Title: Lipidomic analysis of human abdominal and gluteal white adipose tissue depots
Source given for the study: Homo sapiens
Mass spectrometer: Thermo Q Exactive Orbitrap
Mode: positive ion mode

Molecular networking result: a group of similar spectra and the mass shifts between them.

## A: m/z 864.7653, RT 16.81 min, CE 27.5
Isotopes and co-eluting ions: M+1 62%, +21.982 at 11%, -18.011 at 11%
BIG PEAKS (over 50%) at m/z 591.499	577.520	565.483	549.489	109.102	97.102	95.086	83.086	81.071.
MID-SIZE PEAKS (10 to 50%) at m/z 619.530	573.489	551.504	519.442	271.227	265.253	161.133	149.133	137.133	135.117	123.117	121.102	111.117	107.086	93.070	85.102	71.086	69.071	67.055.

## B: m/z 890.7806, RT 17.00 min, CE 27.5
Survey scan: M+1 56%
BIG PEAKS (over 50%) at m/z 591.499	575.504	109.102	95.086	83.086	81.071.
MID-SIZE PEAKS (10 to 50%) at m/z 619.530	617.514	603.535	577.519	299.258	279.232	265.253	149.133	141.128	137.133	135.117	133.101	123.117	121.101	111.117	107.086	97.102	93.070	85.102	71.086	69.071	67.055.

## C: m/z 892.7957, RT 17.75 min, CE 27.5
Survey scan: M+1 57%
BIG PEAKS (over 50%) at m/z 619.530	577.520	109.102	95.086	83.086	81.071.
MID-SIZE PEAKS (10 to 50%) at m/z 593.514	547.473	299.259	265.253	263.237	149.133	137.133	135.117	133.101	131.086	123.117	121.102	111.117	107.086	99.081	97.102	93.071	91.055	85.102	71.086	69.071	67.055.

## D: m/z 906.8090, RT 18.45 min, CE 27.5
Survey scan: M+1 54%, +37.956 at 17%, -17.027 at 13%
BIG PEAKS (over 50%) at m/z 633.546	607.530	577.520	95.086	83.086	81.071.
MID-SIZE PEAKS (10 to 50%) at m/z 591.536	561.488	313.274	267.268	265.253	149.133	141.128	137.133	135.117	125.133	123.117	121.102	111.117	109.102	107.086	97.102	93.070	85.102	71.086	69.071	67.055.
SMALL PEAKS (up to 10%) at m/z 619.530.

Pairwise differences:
D - C: 14.013 (+CH2)
C - A: 28.030 (+C2H4)
D - B: 16.028 (+CH4)

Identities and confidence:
C: Peaks explained: 577.520 C37H69O4+, 95.086 C7H11+. Ion formula probably C55H106NO7+.
D: Main product ions: 633.546 C40H73O5+, 577.520 C37H69O4+, 95.086 C7H11+. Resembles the [M+NH4]+ spectrum of TG 52:1 (m/z 878.8171); the precursor differs by +CO. So [M+NH4]+ of C56H104O7. The scaffold is a hypothesis.
A: The ion is C53H102NO7+. Likely class: Glycerolipids.
B: Ion C55H104NO7+, likely [M+NH4]+ of C55H100O7; structure open. Likely class: Glycerolipids.
